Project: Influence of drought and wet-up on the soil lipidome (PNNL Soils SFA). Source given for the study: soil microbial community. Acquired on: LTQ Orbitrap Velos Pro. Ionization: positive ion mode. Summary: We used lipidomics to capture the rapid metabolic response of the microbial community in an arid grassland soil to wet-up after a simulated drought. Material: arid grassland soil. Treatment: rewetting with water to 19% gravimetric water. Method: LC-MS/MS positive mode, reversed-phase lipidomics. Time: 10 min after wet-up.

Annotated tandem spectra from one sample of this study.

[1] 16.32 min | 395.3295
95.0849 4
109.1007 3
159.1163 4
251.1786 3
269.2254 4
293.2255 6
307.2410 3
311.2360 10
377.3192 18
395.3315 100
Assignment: Ion formula C28H43O+; adduct and structure open. Likely class: Steroids and steroid derivatives.
Peak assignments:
  395.3315 = C28H43O+ precursor
  377.3192 = C28H41+
  311.2360 = C22H31O+
  307.2410 = C23H31+
  293.2255 = C22H29+
  269.2254 = C20H29+
  251.1786 = C19H23+
  159.1163 = C12H15+
  109.1007 = C8H13+
  95.0849 = C7H11+

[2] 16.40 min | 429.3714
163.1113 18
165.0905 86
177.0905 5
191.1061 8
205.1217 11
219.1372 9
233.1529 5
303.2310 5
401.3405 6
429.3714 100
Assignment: Ion formula C29H49O2+; adduct and structure open. Likely class: Prenol lipids.
Peak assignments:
  429.3714 = C29H49O2+ precursor
  401.3405 = C27H45O2+
  303.2310 = C20H31O2+
  233.1529 = C15H21O2+
  219.1372 = C14H19O2+
  205.1217 = C13H17O2+
  191.1061 = C12H15O2+
  177.0905 = C11H13O2+
  165.0905 = C10H13O2+
  163.1113 = C11H15O+

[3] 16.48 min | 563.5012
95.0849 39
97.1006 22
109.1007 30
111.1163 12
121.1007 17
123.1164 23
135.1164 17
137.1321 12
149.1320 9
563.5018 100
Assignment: Ion formula C36H67O4+; adduct and structure open. Likely class: Glycerolipids.
Peak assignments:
  563.5018 = C36H67O4+ precursor
  149.1320 = C11H17+
  137.1321 = C10H17+
  135.1164 = C10H15+
  123.1164 = C9H15+
  121.1007 = C9H13+
  111.1163 = C8H15+
  109.1007 = C8H13+
  97.1006 = C7H13+
  95.0849 = C7H11+

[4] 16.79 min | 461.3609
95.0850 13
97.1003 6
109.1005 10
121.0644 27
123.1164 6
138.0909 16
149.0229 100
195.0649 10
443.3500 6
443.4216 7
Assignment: Ion formula C29H49O4+; adduct and structure open.
Peak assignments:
  443.3500 = C29H47O3+
  195.0649 = C10H11O4+
  149.0229 = C8H5O3+
  123.1164 = C9H15+
  121.0644 = C8H9O+
  109.1005 = C8H13+
  97.1003 = C7H13+
  95.0850 = C7H11+

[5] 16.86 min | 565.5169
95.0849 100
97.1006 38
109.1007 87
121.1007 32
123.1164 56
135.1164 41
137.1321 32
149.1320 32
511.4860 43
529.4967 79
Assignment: Ion formula C36H69O4+; adduct and structure open. Likely class: Fatty Acyls.
Peak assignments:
  529.4967 = C36H65O2+
  511.4860 = C36H63O+
  149.1320 = C11H17+
  137.1321 = C10H17+
  135.1164 = C10H15+
  123.1164 = C9H15+
  121.1007 = C9H13+
  109.1007 = C8H13+
  97.1006 = C7H13+
  95.0849 = C7H11+
